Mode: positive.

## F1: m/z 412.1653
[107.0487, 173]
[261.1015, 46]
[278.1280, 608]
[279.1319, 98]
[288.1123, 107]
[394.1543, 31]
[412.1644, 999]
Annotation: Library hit: Coelenteramide; C25H21N3O3; [M+H]+; O=C(Cc1ccc(O)cc1)Nc1ncc(-c2ccc(O)cc2)nc1Cc1ccccc1. Compound class: Benzene and substituted derivatives. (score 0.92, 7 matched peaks). Observed at 410 s.
Peaks:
- 107.0487 C7H7O+ hydroxybenzyl
- 261.1015 C17H13N2O+ from *c1ncc(-c2ccc(O)cc2)nc1Cc1ccccc1
- 278.1280 C17H16N3O+ from *Nc1ncc(-c2ccc(O)cc2)nc1Cc1ccccc1
- 288.1123 C18H14N3O+ (loss of C7H8O2)
- 394.1543 C25H20N3O2+ (loss of H2O)
- 412.1644 C25H22N3O3+ (precursor)

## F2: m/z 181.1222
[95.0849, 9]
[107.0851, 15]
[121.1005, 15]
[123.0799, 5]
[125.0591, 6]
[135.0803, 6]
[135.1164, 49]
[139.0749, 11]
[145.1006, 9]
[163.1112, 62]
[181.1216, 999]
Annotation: [M+H]+, C11H16O2, CC1(C)CCCC2(C)OC(=O)C=C12, Dihydroactinidiolide [level 2]. (Organoheterocyclic compounds > Benzofurans). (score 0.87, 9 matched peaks). Observed at 410 s.
Peaks:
- 95.0849 C7H11+ (loss of C4H6O2)
- 107.0851 C8H11+ (loss of C3H6O2)
- 121.1005 C9H13+ (loss of C2H4O2)
- 123.0799 C8H11O+ (loss of C3H6O)
- 125.0591 C7H9O2+ (loss of C4H8)
- 135.1164 C10H15+ (loss of CH2O2)
- 139.0749 C8H11O2+ (loss of C3H6)
- 145.1006 C11H13+ (loss of 2 H2O)
- 163.1112 C11H15O+ (loss of H2O)
- 181.1216 C11H17O2+ (precursor)

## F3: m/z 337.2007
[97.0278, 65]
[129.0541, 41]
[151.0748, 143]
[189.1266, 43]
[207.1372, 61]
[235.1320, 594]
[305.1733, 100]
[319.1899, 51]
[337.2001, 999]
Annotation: Composition C19H29O5+; not identified further. Observed at 413 s.
Peaks:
- 97.0278 C5H5O2+
- 129.0541 C6H9O3+
- 151.0748 C9H11O2+ (loss of C10H18O3)
- 189.1266 C13H17O+ (loss of C6H12O4)
- 207.1372 C13H19O2+ (loss of C6H10O3)
- 235.1320 C14H19O3+ (loss of C5H10O2)
- 305.1733 C18H25O4+ (loss of CH4O)
- 319.1899 C19H27O4+ (loss of H2O)
- 337.2001 C19H29O5+ (precursor)

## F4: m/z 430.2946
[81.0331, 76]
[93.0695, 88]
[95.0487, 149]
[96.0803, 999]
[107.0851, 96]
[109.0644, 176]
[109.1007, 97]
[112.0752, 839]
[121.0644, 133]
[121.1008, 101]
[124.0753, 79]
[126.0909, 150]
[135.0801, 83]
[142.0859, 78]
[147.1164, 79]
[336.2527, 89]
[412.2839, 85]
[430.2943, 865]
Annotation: Composition C26H40NO4+; not identified further. Observed at 417 s.
Peaks:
- 81.0331 C5H5O+
- 93.0695 C7H9+
- 95.0487 C6H7O+
- 96.0803 C6H10N+
- 107.0851 C8H11+
- 109.0644 C7H9O+
- 109.1007 C8H13+
- 112.0752 C6H10NO+
- 121.0644 C8H9O+
- 121.1008 C9H13+
- 124.0753 C7H10NO+
- 126.0909 C7H12NO+
- 135.0801 C9H11O+
- 142.0859 C7H12NO2+
- 147.1164 C11H15+
- 336.2527 C20H34NO3+ (loss of C6H6O)
- 412.2839 C26H38NO3+ (loss of H2O)
- 430.2943 C26H40NO4+ (precursor)

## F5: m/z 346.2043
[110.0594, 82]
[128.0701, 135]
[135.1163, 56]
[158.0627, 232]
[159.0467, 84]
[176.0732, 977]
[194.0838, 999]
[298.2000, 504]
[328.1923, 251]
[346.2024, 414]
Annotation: Best ion formula, uncertain: C17H32NO4S+. Observed at 430 s.
Peaks:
- 110.0594 C6H8NO+
- 128.0701 C6H10NO2+
- 135.1163 C10H15+
- 158.0627 C7H12NOS+ (loss of C10H20O3)
- 159.0467 C7H11O2S+ (loss of C10H21NO2)
- 176.0732 C7H14NO2S+ (loss of C10H18O2)
- 194.0838 C7H16NO3S+ (loss of C10H16O)
- 298.2000 C16H28NO4+ (loss of CH4S)
- 328.1923 C17H30NO3S+ (loss of H2O)
- 346.2024 C17H32NO4S+ (precursor)

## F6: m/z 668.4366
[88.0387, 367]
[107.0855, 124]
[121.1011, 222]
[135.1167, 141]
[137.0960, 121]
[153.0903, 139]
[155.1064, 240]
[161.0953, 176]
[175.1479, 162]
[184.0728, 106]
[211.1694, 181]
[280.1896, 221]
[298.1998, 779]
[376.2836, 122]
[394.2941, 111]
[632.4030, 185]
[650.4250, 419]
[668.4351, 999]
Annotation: Composition C36H62NO10+; not identified further. Observed at 430 s.
Peaks:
- 88.0387 C3H6NO2+
- 107.0855 C8H11+
- 121.1011 C9H13+
- 135.1167 C10H15+
- 137.0960 C9H13O+
- 153.0903 C9H13O2+
- 155.1064 C9H15O2+
- 161.0953 C11H13O+
- 175.1479 C13H19+
- 184.0728 C9H12O4+•
- 280.1896 C16H26NO3+
- 298.1998 C16H28NO4+
- 376.2836 C23H38NO3+
- 394.2941 C23H40NO4+
- 650.4250 C36H60NO9+ (loss of H2O)
- 668.4351 C36H62NO10+ (precursor)

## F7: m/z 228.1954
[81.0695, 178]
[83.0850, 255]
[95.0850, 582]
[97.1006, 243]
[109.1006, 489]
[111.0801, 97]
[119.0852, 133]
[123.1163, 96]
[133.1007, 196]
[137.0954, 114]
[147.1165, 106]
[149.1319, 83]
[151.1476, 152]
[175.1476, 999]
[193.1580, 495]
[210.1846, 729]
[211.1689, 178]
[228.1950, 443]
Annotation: Composition C13H26NO2+; not identified further. Likely class: Fatty Acyls. Observed at 431 s.
Peaks:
- 81.0695 C6H9+ (loss of C7H17NO2)
- 83.0850 C6H11+ (loss of C7H15NO2)
- 95.0850 C7H11+ (loss of C6H15NO2)
- 97.1006 C7H13+ (loss of C6H13NO2)
- 109.1006 C8H13+ (loss of C5H13NO2)
- 111.0801 C7H11O+ (loss of C6H15NO)
- 119.0852 C9H11+ (loss of C4H15NO2)
- 123.1163 C9H15+ (loss of C4H11NO2)
- 133.1007 C10H13+ (loss of C3H13NO2)
- 147.1165 C11H15+ (loss of C2H11NO2)
- 149.1319 C11H17+ (loss of C2H9NO2)
- 151.1476 C11H19+ (loss of C2H7NO2)
- 175.1476 C13H19+ (loss of 2 H2O + NH3)
- 193.1580 C13H21O+ (loss of H2O + NH3)
- 210.1846 C13H24NO+ (loss of H2O)
- 211.1689 C13H23O2+ (loss of NH3)
- 228.1950 C13H26NO2+ (precursor)

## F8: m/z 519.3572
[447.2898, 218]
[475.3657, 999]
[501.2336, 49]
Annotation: Composition C33H47N2O3+; not identified further. Observed at 444 s.
Peaks:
- 447.2898 C33H37N+•
- 475.3657 C32H47N2O+ (loss of CO2)

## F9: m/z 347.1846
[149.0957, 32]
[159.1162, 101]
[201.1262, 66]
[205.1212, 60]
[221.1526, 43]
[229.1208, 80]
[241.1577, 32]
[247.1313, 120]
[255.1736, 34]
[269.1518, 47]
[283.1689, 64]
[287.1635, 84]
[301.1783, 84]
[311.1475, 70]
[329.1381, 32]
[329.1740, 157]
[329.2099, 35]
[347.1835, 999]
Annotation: Composition C20H27O5+; not identified further. Observed at 452 s.
Peaks:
- 149.0957 C10H13O+ (loss of C10H14O4)
- 159.1162 C12H15+ (loss of C8H12O5)
- 201.1262 C14H17O+ (loss of C6H10O4)
- 205.1212 C13H17O2+ (loss of C7H10O3)
- 221.1526 C14H21O2+ (loss of C6H6O3)
- 229.1208 C15H17O2+ (loss of C5H10O3)
- 241.1577 C17H21O+ (loss of C3H6O4)
- 247.1313 C15H19O3+ (loss of C5H8O2)
- 255.1736 C18H23O+ (loss of C2H4O4)
- 269.1518 C18H21O2+ (loss of C2H6O3)
- 283.1689 C19H23O2+ (loss of CH2O2 + H2O)
- 287.1635 C18H23O3+ (loss of C2H4O2)
- 301.1783 C19H25O3+ (loss of CH2O2)
- 329.1740 C20H25O4+ (loss of H2O)
- 347.1835 C20H27O5+ (precursor)

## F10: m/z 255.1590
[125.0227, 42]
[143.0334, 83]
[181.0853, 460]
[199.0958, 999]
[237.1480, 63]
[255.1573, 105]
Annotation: Composition C14H23O4+; not identified further. Observed at 470 s.
Peaks:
- 125.0227 C6H5O3+ (loss of C8H18O)
- 143.0334 C6H7O4+ (loss of C8H16)
- 181.0853 C10H13O3+ (loss of C4H10O)
- 199.0958 C10H15O4+ (loss of C4H8)
- 237.1480 C14H21O3+ (loss of H2O)
- 255.1573 C14H23O4+ (precursor)

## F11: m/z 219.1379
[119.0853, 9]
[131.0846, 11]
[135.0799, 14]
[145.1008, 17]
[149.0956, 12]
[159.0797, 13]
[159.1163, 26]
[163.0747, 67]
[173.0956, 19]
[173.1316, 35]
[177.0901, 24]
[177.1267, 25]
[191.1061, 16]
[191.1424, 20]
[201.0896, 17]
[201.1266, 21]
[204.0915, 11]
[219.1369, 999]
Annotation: Composition C14H19O2+; not identified further. Observed at 470 s.
Peaks:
- 119.0853 C9H11+ (loss of C5H8O2)
- 131.0846 C10H11+ (loss of C4H8O2)
- 135.0799 C9H11O+ (loss of C5H8O)
- 145.1008 C11H13+ (loss of C3H6O2)
- 149.0956 C10H13O+ (loss of C4H6O)
- 159.0797 C11H11O+ (loss of C3H8O)
- 159.1163 C12H15+ (loss of C2H4O2)
- 163.0747 C10H11O2+ (loss of C4H8)
- 173.0956 C12H13O+ (loss of C2H6O)
- 173.1316 C13H17+ (loss of CH2O2)
- 177.0901 C11H13O2+ (loss of C3H6)
- 177.1267 C12H17O+ (loss of C2H2O)
- 191.1061 C12H15O2+ (loss of C2H4)
- 191.1424 C13H19O+ (loss of CO)
- 201.1266 C14H17O+ (loss of H2O)
- 219.1369 C14H19O2+ (precursor)

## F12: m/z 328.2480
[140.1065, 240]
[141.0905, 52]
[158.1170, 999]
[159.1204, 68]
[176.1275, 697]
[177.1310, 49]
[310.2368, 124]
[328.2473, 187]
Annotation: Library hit: C1(=O)CCCCCCCC(C)OC(=O)CC(O)C(CC(C)C)N1; C18H33NO4; [M+H]+. Observed at 471 s.
Peaks:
- 140.1065 C8H14NO+ (loss of C10H20O3)
- 158.1170 C8H16NO2+ (loss of C10H18O2)
- 176.1275 C8H18NO3+ (loss of C10H16O)
- 310.2368 C18H32NO3+ (loss of H2O)
- 328.2473 C18H34NO4+ (precursor)

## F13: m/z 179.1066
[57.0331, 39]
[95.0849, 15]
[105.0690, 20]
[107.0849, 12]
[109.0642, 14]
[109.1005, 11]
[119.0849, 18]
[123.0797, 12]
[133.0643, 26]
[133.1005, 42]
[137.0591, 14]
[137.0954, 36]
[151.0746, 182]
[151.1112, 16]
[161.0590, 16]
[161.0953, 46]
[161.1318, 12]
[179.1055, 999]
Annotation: Composition C11H15O2+; not identified further. Observed at 477 s.
Peaks:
- 57.0331 C3H5O+ (loss of C8H10O)
- 95.0849 C7H11+ (loss of C4H4O2)
- 105.0690 C8H9+ (loss of C3H6O2)
- 107.0849 C8H11+ (loss of C3H4O2)
- 109.0642 C7H9O+ (loss of C4H6O)
- 109.1005 C8H13+ (loss of C3H2O2)
- 119.0849 C9H11+ (loss of C2H4O2)
- 123.0797 C8H11O+ (loss of C3H4O)
- 133.0643 C9H9O+ (loss of C2H6O)
- 133.1005 C10H13+ (loss of CH2O2)
- 137.0591 C8H9O2+ (loss of C3H6)
- 137.0954 C9H13O+ (loss of C2H2O)
- 151.0746 C9H11O2+ (loss of C2H4)
- 151.1112 C10H15O+ (loss of CO)
- 161.0953 C11H13O+ (loss of H2O)
- 179.1055 C11H15O2+ (precursor)

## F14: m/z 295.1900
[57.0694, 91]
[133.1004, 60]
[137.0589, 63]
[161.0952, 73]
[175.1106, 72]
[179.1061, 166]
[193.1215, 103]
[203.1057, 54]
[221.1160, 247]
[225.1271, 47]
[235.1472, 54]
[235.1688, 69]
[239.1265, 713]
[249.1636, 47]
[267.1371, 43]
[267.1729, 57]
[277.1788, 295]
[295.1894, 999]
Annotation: C17H27O4+; most likely C17H26O4 as [M+H]+. No structure assigned. Observed at 480 s.
Ranked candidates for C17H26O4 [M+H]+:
- 0.05 CC(C)COC(=O)C1C2CC3C1OC(=O)C3(C)C2C(C)C
- 0.04 CC(C)COC(=O)C1C2CC3C(C(=O)OC31C)C2C(C)C
- 0.04 CC(C)CC12CCC3C(C)CCC4CC(=O)OC(O1)C43O2
- 0.87 none of these
Peaks:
- 57.0694 C4H9+
- 133.1004 C10H13+ (loss of C7H14O4)
- 137.0589 C8H9O2+ (loss of C9H18O2)
- 161.0952 C11H13O+ (loss of C6H14O3)
- 175.1106 C12H15O+ (loss of C5H12O3)
- 179.1061 C11H15O2+ (loss of C6H12O2)
- 193.1215 C12H17O2+ (loss of C5H10O2)
- 221.1160 C13H17O3+ (loss of C4H10O)
- 225.1271 C16H17O+ (loss of CH10O3)
- 235.1688 C15H23O2+ (loss of C2H4O2)
- 239.1265 C13H19O4+ (loss of C4H8)
- 277.1788 C17H25O3+ (loss of H2O)
- 295.1894 C17H27O4+ (precursor)

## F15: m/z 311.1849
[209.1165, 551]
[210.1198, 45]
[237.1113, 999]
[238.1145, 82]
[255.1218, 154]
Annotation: Best ion formula, uncertain: C17H27O5+. Observed at 483 s.
Peaks:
- 209.1165 C12H17O3+ (loss of C5H10O2)
- 237.1113 C13H17O4+ (loss of C4H10O)
- 255.1218 C13H19O5+ (loss of C4H8)

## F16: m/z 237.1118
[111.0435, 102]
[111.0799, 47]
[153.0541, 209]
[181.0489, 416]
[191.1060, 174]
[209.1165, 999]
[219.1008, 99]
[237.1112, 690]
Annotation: Composition C13H17O4+; not identified further. Observed at 484 s.
Peaks:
- 111.0435 C6H7O2+ (loss of C7H10O2)
- 111.0799 C7H11O+ (loss of C6H6O3)
- 153.0541 C8H9O3+ (loss of C5H8O)
- 181.0489 C9H9O4+ (loss of C4H8)
- 191.1060 C12H15O2+ (loss of CH2O2)
- 209.1165 C12H17O3+ (loss of CO)
- 219.1008 C13H15O3+ (loss of H2O)
- 237.1112 C13H17O4+ (precursor)

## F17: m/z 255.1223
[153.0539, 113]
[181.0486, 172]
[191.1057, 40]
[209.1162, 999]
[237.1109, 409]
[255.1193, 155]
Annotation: Composition C13H19O5+; not identified further. May be an in-source fragment of F15. Observed at 485 s.
Peaks:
- 153.0539 C8H9O3+ (loss of C5H10O2)
- 181.0486 C9H9O4+ (loss of C4H10O)
- 191.1057 C12H15O2+ (loss of CH2O2 + H2O)
- 209.1162 C12H17O3+ (loss of CH2O2)
- 237.1109 C13H17O4+ (loss of H2O)
- 255.1193 C13H19O5+ (precursor)

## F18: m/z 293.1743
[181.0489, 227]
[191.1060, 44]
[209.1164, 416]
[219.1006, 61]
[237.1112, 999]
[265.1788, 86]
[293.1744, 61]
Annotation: C17H25O4+; most likely C17H24O4 as [M+H]+. No structure assigned. Observed at 485 s.
Peaks:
- 181.0489 C9H9O4+ (loss of C8H16)
- 191.1060 C12H15O2+ (loss of C5H10O2)
- 209.1164 C12H17O3+ (loss of C5H8O)
- 219.1006 C13H15O3+ (loss of C4H10O)
- 237.1112 C13H17O4+ (loss of C4H8)
- 265.1788 C16H25O3+ (loss of CO)
- 293.1744 C17H25O4+ (precursor)

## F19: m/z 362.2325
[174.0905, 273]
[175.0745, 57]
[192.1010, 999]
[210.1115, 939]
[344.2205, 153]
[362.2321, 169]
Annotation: C21H32NO4+; most likely C21H31NO4 as [M+H]+. No structure assigned. Observed at 487 s.
Peaks:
- 174.0905 C11H12NO+ (loss of C10H20O3)
- 175.0745 C11H11O2+ (loss of C10H21NO2)
- 192.1010 C11H14NO2+ (loss of C10H18O2)
- 210.1115 C11H16NO3+ (loss of C10H16O)
- 344.2205 C21H30NO3+ (loss of H2O)
- 362.2321 C21H32NO4+ (precursor)

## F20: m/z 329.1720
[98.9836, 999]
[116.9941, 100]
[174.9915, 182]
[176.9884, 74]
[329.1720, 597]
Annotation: Composition C18H26NaO4+; not identified further. Another ion of the same compound would help confirm this. Observed at 488 s.

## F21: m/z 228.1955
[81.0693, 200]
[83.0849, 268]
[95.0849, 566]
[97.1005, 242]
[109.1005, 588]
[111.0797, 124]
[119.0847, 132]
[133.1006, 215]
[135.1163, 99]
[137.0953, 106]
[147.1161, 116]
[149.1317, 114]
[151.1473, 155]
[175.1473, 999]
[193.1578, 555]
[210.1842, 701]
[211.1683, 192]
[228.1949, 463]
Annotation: Composition C13H26NO2+; not identified further. Likely class: Fatty Acyls. Observed at 495 s.
Peaks:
- 81.0693 C6H9+ (loss of C7H17NO2)
- 83.0849 C6H11+ (loss of C7H15NO2)
- 95.0849 C7H11+ (loss of C6H15NO2)
- 97.1005 C7H13+ (loss of C6H13NO2)
- 109.1005 C8H13+ (loss of C5H13NO2)
- 111.0797 C7H11O+ (loss of C6H15NO)
- 119.0847 C9H11+ (loss of C4H15NO2)
- 133.1006 C10H13+ (loss of C3H13NO2)
- 135.1163 C10H15+ (loss of C3H11NO2)
- 147.1161 C11H15+ (loss of C2H11NO2)
- 149.1317 C11H17+ (loss of C2H9NO2)
- 151.1473 C11H19+ (loss of C2H7NO2)
- 175.1473 C13H19+ (loss of 2 H2O + NH3)
- 193.1578 C13H21O+ (loss of H2O + NH3)
- 210.1842 C13H24NO+ (loss of H2O)
- 211.1683 C13H23O2+ (loss of NH3)
- 228.1949 C13H26NO2+ (precursor)

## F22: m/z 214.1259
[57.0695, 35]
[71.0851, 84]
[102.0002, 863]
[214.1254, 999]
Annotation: [M+H]+ of C11H19NOS: Octhilinone, CCCCCCCCn1sccc1=O. Observed at 496 s.
Ranked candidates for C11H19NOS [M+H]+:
- 0.97 Octhilinone, CCCCCCCCn1sccc1=O
- 0.03 none of these
Peaks:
- 57.0695 C4H9+ from *CCCC
- 71.0851 C5H11+ from *CCCCC
- 102.0002 C3H4NOS+ (loss of C8H16)
- 214.1254 C11H20NOS+ (precursor)

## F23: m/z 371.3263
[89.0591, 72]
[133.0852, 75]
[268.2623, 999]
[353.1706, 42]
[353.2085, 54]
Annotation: Composition C21H43N2O3+; not identified further. Observed at 511 s.
Ranked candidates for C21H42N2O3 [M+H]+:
- 0.30 Myristamidopropyl betaine, CCCCCCCCCCCCCC(=O)NCCC[N+](C)(C)CC(=O)[O-]
- 0.70 none of these
Peaks:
- 268.2623 C17H34NO+ (loss of C4H9NO2)

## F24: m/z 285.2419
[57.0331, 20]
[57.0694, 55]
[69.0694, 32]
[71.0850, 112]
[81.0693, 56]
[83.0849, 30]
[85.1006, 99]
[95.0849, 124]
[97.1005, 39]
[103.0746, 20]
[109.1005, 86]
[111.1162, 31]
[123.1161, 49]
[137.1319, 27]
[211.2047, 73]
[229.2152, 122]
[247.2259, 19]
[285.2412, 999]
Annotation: Composition C17H33O3+; not identified further. Observed at 513 s.
Peaks:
- 57.0331 C3H5O+
- 57.0694 C4H9+
- 69.0694 C5H9+
- 71.0850 C5H11+
- 81.0693 C6H9+
- 83.0849 C6H11+
- 85.1006 C6H13+
- 95.0849 C7H11+ (loss of C10H22O3)
- 97.1005 C7H13+ (loss of C10H20O3)
- 103.0746 C5H11O2+ (loss of C12H22O)
- 109.1005 C8H13+ (loss of C9H20O3)
- 111.1162 C8H15+ (loss of C9H18O3)
- 123.1161 C9H15+ (loss of C8H18O3)
- 137.1319 C10H17+ (loss of C7H16O3)
- 211.2047 C14H27O+ (loss of C3H6O2)
- 229.2152 C14H29O2+ (loss of C3H4O)
- 247.2259 C14H31O3+ (loss of C3H2)
- 285.2412 C17H33O3+ (precursor)

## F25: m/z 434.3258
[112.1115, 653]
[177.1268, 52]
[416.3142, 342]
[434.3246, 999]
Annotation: Composition C26H44NO4+; not identified further. Observed at 513 s.
Peaks:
- 112.1115 C7H14N+
- 177.1268 C12H17O+
- 416.3142 C26H42NO3+ (loss of H2O)
- 434.3246 C26H44NO4+ (precursor)

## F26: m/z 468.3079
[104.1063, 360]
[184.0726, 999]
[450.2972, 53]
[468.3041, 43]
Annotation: Level 3: LPC 14:0 | C22H46NO7P | [M+H]+. Observed at 517 s.
Peaks:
- 104.1063 C5H14NO+
- 184.0726 C5H15NO4P+
- 450.2972 C22H45NO6P+ (loss of H2O)
- 468.3041 C22H47NO7P+ (precursor)

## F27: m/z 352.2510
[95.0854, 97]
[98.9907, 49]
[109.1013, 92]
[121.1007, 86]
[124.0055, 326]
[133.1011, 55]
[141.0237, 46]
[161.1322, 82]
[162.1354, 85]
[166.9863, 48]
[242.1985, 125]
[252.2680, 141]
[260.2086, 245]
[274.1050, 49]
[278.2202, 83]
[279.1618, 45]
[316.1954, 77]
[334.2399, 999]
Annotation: C17H38NO4S+; most likely C17H37NO4S as [M+H]+. No structure assigned. Likely class: Organic sulfonic acids and derivatives. Observed at 525 s.
Ranked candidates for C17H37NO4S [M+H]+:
- 0.09 Capnine, CC(C)CCCCCCCCCCCC(O)C(N)CS(=O)(=O)O
- 0.03 CCCCCCCCCCCCCCC(O)C(N)CS(=O)(=O)O (in silico)
- 0.88 none of these
Peaks:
- 95.0854 C7H11+
- 109.1013 C8H13+
- 121.1007 C9H13+
- 124.0055 C2H6NO3S+
- 133.1011 C10H13+
- 161.1322 C12H17+ (loss of C5H21NO4S)
- 252.2680 C17H34N+ (loss of H4O4S)
- 279.1618 C13H27O4S+ (loss of C4H11N)
- 334.2399 C17H36NO3S+ (loss of H2O)

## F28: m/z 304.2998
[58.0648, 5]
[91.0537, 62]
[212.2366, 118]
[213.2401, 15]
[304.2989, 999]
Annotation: [M]+ of C21H38N: Benzododecinium, CCCCCCCCCCCC[N+](C)(C)Cc1ccccc1, or an isomer much like it. Observed at 526 s.
Ranked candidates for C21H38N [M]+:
- 0.96 Benzododecinium, CCCCCCCCCCCC[N+](C)(C)Cc1ccccc1
- 0.04 none of these
Peaks:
- 58.0648 C3H8N+
- 91.0537 C7H7+
- 212.2366 C14H30N+ (loss of C7H8)
- 304.2989 C21H38N+ (precursor)

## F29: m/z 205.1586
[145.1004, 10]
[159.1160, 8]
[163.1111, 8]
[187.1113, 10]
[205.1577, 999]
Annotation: Composition C14H21O+; not identified further. Observed at 530 s.
Ranked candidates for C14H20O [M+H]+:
- 0.28 2,3,4,4a,4b,5,6,7,8,8a-decahydro-1H-phenanthren-9-one, O=C1C=C2CCCCC2C2CCCCC12
- 0.06 6-methylidene-9-propan-2-ylcyclodeca-3,7-dien-1-one, C=C1C=CC(C(C)C)CC(=O)CC=CC1
- 0.04 1-methyl-7-propan-2-yl-3,4-dihydro-2H-naphthalen-1-ol, CC(C)c1ccc2c(c1)C(C)(O)CCC2
- 0.62 none of these
Peaks:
- 145.1004 C11H13+ (loss of C3H8O)
- 159.1160 C12H15+ (loss of C2H6O)
- 163.1111 C11H15O+ (loss of C3H6)
- 205.1577 C14H21O+ (precursor)

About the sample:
Source given for the study: environmental samples
Mass spectrometer: LTQ Orbitrap Elite
Preparation in this study: Water extracted by PPL solid-phase extraction; aerosol collected on quartz fiber filters and extracted; LC-MS/MS in positive mode on LTQ Orbitrap Elite.
Study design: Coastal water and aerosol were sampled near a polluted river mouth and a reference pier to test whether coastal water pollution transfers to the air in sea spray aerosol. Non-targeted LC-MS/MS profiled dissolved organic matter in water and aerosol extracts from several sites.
This injection: method: LC-MS/MS positive mode, LTQ Orbitrap Elite; site: Imperial Beach; material: seawater or river water; latitude and longitude as deposited: 32.58 N, 117.14 W; extract: PPL solid-phase extraction; setting: pier ocean water
Project: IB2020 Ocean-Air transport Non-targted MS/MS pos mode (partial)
